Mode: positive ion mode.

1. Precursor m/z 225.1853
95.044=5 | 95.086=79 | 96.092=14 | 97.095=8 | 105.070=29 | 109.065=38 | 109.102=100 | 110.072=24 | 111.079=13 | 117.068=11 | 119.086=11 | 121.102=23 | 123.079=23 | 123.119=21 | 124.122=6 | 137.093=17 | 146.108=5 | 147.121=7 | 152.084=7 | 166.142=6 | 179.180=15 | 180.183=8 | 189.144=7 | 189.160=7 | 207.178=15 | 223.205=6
Best ion formula, uncertain: C14H25O2+. (p = 0.84). Elutes at 6.0 min.
Assigned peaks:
95.086 C7H11+
105.070 C8H9+
109.065 C7H9O+
109.102 C8H13+
111.079 C7H11O+
119.086 C9H11+
121.102 C9H13+
123.079 C8H11O+
179.180 C13H23+ (CH2O2 lost)

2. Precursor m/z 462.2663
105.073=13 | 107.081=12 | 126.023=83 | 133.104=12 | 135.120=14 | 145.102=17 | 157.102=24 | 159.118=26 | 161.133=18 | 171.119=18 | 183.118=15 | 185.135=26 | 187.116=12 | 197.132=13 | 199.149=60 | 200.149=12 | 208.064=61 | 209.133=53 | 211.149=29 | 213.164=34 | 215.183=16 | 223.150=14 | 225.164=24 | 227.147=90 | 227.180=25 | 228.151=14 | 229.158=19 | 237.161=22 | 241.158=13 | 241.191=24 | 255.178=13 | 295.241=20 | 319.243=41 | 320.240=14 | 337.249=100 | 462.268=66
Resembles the [M+H-2H2O]+ spectrum of Taurodeoxycholic acid (CC(CCC(=O)NCCS(=O)(=O)O)C1CCC2C3CCC4CC(O)CCC4(C)C3CC(O)C12C, m/z 464.2829); the precursor differs by -H2. That gives C26H40NO4S+. The link is tentative. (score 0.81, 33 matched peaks). Elutes at 4.1 min.
Assigned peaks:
105.073 C5H13S+
126.023 C2H8NO3S+
133.104 C7H17S+
145.102 C11H13+
157.102 C12H13+
159.118 C12H15+
161.133 C12H17+
171.119 C10H19S+
183.118 C14H15+
185.135 C11H21S+
197.132 C15H17+
199.149 C15H19+
208.064 C7H14NO4S+
209.133 C16H17+
211.149 C16H19+
213.164 C16H21+
215.183 C13H27S+
223.150 C14H23S+
225.164 C17H21+
227.147 C13H23OS+
229.158 C16H21O+
241.158 C17H21O+
320.240 C20H34NS+
337.249 C24H33O+
462.268 C26H40NO4S+ precursor

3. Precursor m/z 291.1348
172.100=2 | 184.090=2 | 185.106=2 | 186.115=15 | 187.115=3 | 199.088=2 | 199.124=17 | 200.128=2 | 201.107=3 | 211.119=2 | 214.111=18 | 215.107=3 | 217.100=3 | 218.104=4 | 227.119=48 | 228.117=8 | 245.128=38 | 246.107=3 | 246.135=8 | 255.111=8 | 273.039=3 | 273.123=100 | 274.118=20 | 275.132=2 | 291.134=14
C15H19N2O4+; most likely C15H18N2O4 as [M+H]+. No structure assigned. (p = 0.90). Elutes at 1.7 min.
Assigned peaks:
199.124 C13H15N2+ (C2H4O4 lost)
227.119 C14H15N2O+ (CH2O2 + H2O lost)
245.128 C14H17N2O2+ (CH2O2 lost)
255.111 C15H15N2O2+ (2 H2O lost)
273.123 C15H17N2O3+ (H2O lost)
291.134 C15H19N2O4+ precursor

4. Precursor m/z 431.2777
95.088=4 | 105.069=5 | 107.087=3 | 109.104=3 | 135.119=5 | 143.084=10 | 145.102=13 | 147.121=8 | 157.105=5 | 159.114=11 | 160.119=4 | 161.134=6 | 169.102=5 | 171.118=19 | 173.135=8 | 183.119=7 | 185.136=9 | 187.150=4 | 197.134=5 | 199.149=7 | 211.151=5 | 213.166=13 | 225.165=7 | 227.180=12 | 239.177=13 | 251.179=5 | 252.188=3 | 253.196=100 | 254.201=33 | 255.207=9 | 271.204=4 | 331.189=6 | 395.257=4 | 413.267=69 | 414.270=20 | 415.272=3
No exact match. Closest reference: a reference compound, CC(CCCC(=O)O)C1CCC2C3C(O)CC4CC(O)CCC4(C)C3CC(O)C12C ([M+H-2H2O]+ 387.2894), shifted by +43.9898 (+CO2). That gives C26H39O5+. Treat the relationship as a lead only. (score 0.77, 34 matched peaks). Elutes at 4.3 min.
Assigned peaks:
105.069 C8H9+
143.084 C11H11+
145.102 C11H13+
171.118 C13H15+
197.134 C15H17+
199.149 C15H19+
225.165 C17H21+
227.180 C17H23+
239.177 C18H23+
253.196 C19H25+
331.189 C20H27O4+
395.257 C26H35O3+ (2 H2O lost)
413.267 C26H37O4+ (H2O lost)

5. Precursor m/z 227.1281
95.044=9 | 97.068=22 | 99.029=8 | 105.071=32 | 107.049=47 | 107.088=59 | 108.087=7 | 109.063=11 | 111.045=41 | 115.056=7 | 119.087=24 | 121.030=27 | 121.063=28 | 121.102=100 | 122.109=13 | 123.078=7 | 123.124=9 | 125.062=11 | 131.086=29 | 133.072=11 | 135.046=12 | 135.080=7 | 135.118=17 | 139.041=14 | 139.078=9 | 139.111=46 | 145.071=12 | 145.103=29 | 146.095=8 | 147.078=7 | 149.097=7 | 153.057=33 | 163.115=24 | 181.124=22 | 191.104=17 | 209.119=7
Ion formula C12H19O4+; adduct and structure open. (p = 0.95). Elutes at 4.4 min.
Assigned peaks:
105.071 C8H9+
107.049 C7H7O+
109.063 C7H9O+
111.045 C6H7O2+
119.087 C9H11+
121.063 C8H9O+
121.102 C9H13+
131.086 C10H11+ (C2H8O4 lost)
135.080 C9H11O+ (C3H8O3 lost)
135.118 C10H15+ (C2H4O4 lost)
139.111 C9H15O+ (C3H4O3 lost)
149.097 C10H13O+ (C2H6O3 lost)

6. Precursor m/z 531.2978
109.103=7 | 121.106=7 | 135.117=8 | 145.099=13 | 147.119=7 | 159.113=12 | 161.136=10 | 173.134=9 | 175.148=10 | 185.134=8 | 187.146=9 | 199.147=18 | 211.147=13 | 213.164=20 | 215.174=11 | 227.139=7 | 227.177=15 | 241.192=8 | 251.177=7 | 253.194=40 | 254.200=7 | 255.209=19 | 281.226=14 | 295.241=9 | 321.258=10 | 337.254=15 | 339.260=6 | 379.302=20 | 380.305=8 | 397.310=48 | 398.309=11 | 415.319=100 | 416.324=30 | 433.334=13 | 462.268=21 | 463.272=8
Level 3: related to the [M+H-H2O]+ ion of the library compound, CC(CCCC(C)(O)COS(=O)(=O)O)C1CCC2C3C(O)CC4CC(O)CCC4(C)C3CC(O)C12C, with +O (+15.9949 Da). Ion formula C27H47O8S+. Suggests an extra oxygen (hydroxylated or oxidized form). The link is tentative. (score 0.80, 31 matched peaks). Elutes at 4.4 min.
Assigned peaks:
135.117 C10H15+
147.119 C8H19S+
161.136 C9H21S+
173.134 C10H21S+
175.148 C13H19+
185.134 C11H21S+
187.146 C14H19+
199.147 C15H19+
213.164 C16H21+
227.177 C17H23+
253.194 C19H25+
255.209 C19H27+
281.226 C21H29+
397.310 C24H45O2S+
415.319 C24H47O3S+
433.334 C27H45O4+ (H2O4S lost)

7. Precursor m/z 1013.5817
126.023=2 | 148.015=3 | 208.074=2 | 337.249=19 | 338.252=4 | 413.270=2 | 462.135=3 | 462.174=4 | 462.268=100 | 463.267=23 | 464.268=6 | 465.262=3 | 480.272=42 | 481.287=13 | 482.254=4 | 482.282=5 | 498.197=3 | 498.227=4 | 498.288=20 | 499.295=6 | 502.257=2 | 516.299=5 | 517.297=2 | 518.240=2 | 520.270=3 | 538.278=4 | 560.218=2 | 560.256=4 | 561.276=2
Ion formula C52H89N2O13S2+; adduct and structure open. Another ion of the same compound would help confirm this. (p = 0.91). Elutes at 4.3 min.

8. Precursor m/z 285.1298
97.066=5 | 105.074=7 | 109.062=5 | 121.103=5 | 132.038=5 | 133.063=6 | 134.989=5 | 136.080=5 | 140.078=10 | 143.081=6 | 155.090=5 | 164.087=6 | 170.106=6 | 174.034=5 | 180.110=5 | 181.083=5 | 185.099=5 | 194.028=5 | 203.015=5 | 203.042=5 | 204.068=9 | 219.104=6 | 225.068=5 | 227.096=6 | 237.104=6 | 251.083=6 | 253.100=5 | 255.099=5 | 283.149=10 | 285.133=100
Unassigned. Elutes at 2.8 min.

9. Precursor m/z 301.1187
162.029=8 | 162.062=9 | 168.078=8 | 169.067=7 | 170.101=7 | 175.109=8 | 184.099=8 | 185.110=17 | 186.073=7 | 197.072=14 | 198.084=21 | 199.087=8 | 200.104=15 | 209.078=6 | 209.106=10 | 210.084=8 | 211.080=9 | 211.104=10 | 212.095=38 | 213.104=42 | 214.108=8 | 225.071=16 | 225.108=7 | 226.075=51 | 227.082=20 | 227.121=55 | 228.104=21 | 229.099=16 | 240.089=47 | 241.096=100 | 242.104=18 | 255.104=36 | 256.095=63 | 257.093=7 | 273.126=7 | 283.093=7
Ion formula C16H17N2O4+; adduct and structure open. (p = 1.00). Elutes at 3.3 min.
Possible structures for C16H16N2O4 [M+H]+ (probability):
C=CC1=C(C)C(=CC2=NC(=O)C(CCC(=O)O)=C2C)NC1=O, p=0.14
CCc1cc(=O)n(C)c2c1C(=O)C1=C(NC(O)C=C1C)C2=O, p=0.04
something else, p=0.82
Assigned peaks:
197.072 C12H9N2O+
209.078 C11H13O4+ (C5H4N2 lost)
209.106 C14H13N2+ (C2H4O4 lost)
213.104 C13H13N2O+ (C3H4O3 lost)
227.082 C13H11N2O2+ (C3H6O2 lost)
228.104 C14H14NO2+ (C2H3NO2 lost)
229.099 C13H13N2O2+ (C3H4O2 lost)
241.096 C14H13N2O2+ (C2H4O2 lost)
256.095 C15H14NO3+ (CH3NO lost)
257.093 C14H13N2O3+ (C2H4O lost)

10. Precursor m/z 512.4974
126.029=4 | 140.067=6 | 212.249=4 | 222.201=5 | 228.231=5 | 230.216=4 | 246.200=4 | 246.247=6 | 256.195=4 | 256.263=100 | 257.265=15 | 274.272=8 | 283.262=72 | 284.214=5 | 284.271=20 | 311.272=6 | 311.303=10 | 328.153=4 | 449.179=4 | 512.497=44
Ion formula C32H66NO3+; adduct and structure open. (p = 0.94). Elutes at 7.6 min.
Assigned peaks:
228.231 C14H30NO+
256.263 C16H34NO+
274.272 C16H36NO2+
283.262 C18H35O2+
512.497 C32H66NO3+ precursor

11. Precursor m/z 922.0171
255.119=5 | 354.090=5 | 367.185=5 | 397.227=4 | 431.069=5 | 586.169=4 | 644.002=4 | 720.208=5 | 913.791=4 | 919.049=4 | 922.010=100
No annotation. Elutes at 3.1 min.

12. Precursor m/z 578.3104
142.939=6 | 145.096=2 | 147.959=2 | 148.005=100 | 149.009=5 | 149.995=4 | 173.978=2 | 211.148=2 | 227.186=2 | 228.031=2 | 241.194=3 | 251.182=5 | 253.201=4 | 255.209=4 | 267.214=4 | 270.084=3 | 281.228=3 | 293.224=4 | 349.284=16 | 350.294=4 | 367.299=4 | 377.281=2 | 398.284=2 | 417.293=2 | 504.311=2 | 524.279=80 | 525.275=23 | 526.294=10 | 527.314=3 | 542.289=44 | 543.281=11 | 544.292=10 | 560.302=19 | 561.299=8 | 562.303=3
Ion formula C29H49NNaO7S+; adduct and structure open. Likely class: Steroids and steroid derivatives. (p = 0.93). Elutes at 5.0 min.
Assigned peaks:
267.214 C17H31S+
560.302 C29H47NNaO6S+ (H2O lost)

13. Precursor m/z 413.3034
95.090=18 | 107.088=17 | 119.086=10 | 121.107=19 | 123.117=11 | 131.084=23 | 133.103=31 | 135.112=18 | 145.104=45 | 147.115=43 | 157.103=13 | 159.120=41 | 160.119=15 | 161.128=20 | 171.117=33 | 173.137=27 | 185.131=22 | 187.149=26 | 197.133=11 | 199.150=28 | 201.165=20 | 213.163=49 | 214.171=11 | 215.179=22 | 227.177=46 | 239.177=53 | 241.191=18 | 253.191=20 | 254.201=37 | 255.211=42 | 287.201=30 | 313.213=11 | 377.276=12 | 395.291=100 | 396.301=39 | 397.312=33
Level 3: related to the [M+H-2H2O]+ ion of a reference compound, CC(CCCC(CO)C(=O)O)C1CCC2C3C(O)CC4CC(O)CCC4(C)C3CC(O)C12C, with -H2O (-18.0106 Da). That gives C27H41O3+. The formula is firmer than the structure. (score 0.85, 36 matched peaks). Elutes at 5.7 min.
Assigned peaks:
119.086 C9H11+
131.084 C10H11+
147.115 C11H15+
171.117 C13H15+
185.131 C14H17+
187.149 C14H19+
197.133 C15H17+
199.150 C15H19+
201.165 C15H21+
213.163 C16H21+
215.179 C16H23+
239.177 C18H23+
255.211 C19H27+
287.201 C19H27O2+
313.213 C21H29O2+
395.291 C27H39O2+ (H2O lost)

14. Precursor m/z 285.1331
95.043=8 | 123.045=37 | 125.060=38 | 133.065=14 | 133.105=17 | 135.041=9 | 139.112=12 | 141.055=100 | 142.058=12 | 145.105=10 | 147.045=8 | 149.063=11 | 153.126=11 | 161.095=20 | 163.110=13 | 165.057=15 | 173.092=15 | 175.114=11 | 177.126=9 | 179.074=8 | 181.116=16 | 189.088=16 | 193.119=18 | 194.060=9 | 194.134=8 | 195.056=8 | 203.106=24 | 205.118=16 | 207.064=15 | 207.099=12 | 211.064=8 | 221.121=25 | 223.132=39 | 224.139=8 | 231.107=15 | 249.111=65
Ion formula C14H21O6+; adduct and structure open. (p = 0.99). Elutes at 3.4 min.
Assigned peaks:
123.045 C7H7O2+
125.060 C7H9O2+
133.065 C9H9O+
139.112 C9H15O+
141.055 C7H9O3+
147.045 C9H7O2+
153.126 C10H17O+
161.095 C11H13O+
177.126 C12H17O+
203.106 C13H15O2+ (CH6O4 lost)
207.064 C11H11O4+ (C3H10O2 lost)
223.132 C13H19O3+ (CH2O3 lost)
249.111 C14H17O4+ (2 H2O lost)

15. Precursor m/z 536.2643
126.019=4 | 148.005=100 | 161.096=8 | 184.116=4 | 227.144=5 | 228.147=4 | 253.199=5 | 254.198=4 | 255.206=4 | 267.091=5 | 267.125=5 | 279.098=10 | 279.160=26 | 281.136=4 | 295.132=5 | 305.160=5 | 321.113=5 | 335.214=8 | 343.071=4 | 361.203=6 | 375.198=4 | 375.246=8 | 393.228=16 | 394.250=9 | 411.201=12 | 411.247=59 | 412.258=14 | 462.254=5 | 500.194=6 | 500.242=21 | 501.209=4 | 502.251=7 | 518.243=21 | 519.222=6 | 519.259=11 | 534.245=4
C26H43NNaO7S+; most likely C26H43NO7S as [M+Na]+. No structure assigned. Likely class: Steroids and steroid derivatives. (p = 0.94). Elutes at 4.0 min.
Assigned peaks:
126.019 C5H4NO3+
148.005 C4H6NO3S+
161.096 C11H13O+
253.199 C16H29S+
267.091 C10H19O6S+
305.160 C14H25O7+
375.246 C21H36NaO4+
411.201 C25H31O3S+
411.247 C24H36NaO4+
462.254 C22H40NO7S+ (C4H3Na lost)

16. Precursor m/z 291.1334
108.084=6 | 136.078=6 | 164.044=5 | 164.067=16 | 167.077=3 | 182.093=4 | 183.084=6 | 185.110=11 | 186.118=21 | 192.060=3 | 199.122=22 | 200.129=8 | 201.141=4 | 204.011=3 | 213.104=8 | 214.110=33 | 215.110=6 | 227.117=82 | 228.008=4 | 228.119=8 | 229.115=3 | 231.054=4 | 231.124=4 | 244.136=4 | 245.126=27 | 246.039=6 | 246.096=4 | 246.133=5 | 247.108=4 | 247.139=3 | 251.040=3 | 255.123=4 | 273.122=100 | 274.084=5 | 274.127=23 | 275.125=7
C15H19N2O4+; most likely C15H18N2O4 as [M+H]+. No structure assigned. (p = 0.96). Elutes at 0.9 min.
Assigned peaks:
199.122 C13H15N2+ (C2H4O4 lost)
213.104 C13H13N2O+ (C2H6O3 lost)
227.117 C14H15N2O+ (CH2O2 + H2O lost)
245.126 C14H17N2O2+ (CH2O2 lost)
247.108 C13H15N2O3+ (C2H4O lost)
273.122 C15H17N2O3+ (H2O lost)

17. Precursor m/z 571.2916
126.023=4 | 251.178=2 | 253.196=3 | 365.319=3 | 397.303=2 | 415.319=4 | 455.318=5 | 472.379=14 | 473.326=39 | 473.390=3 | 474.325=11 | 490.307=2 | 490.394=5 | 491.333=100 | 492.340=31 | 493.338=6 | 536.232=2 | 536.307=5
C27H48NaO9S+; most likely C27H48O9S as [M+Na]+. No structure assigned. Likely class: Steroids and steroid derivatives. (p = 0.95). Elutes at 4.4 min.
Possible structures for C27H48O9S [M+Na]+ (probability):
5beta-scymnol sulfate, CC(CCC(O)C(CO)COS(=O)(=O)O)C1CCC2C3C(O)CC4CC(O)CCC4(C)C3CC(O)C12C, p=0.30
something else, p=0.70
Assigned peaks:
415.319 C25H44NaO3+
473.326 C27H46NaO5+ (H2O4S lost)
491.333 C27H48NaO6+ (SO3 lost)

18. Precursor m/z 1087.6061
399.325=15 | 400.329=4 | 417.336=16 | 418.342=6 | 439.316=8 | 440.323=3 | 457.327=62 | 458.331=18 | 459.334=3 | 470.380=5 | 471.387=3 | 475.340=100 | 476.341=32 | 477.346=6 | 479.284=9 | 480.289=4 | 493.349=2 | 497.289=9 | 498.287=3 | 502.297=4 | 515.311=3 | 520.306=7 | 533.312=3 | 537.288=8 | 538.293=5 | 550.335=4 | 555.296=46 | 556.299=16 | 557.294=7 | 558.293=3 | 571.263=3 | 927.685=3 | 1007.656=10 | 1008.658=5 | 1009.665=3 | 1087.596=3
Ion formula C54H96NaO16S2+; adduct and structure open. Likely class: Steroids and steroid derivatives. (p = 0.97). Elutes at 4.8 min.
Assigned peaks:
1007.656 C54H96NaO15+ (OS2 lost)
1087.596 C54H96NaO16S2+ precursor

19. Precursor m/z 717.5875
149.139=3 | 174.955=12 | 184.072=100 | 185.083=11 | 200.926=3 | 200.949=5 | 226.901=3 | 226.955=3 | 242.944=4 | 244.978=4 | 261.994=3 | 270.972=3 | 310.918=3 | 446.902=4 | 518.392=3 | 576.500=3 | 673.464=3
Level 3: SM 35:1;O2 | C40H81N2O6P | [M+H]+. Only the total of carbons and double bonds is known. Elutes at 7.8 min.
Assigned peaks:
184.072 C5H15NO4P+

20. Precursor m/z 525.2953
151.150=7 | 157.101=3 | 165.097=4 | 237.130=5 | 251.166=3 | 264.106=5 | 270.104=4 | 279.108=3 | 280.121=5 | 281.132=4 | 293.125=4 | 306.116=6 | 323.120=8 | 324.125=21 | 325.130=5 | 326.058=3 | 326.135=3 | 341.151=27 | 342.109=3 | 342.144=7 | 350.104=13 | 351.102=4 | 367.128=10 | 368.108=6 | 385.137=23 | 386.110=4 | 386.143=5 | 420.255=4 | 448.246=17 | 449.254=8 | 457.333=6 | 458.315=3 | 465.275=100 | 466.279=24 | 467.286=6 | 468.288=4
Ion formula C26H47NaO7P+; adduct and structure open. Another ion of the same compound would help confirm this. (p = 0.95). Elutes at 5.7 min.
Assigned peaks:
323.120 C11H25NaO7P+
367.128 C16H25NaO6P+
385.137 C16H27NaO7P+
467.286 C24H45NaO5P+ (C2H2O2 lost)

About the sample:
Source given for the study: animalia
Instrument: maXis
Preparation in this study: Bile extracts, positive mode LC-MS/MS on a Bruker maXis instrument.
Material: bile
Method: positive mode LC-MS/MS, maXis
Data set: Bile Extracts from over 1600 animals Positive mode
Tags: Bile Acids, Animals, Bile Salts
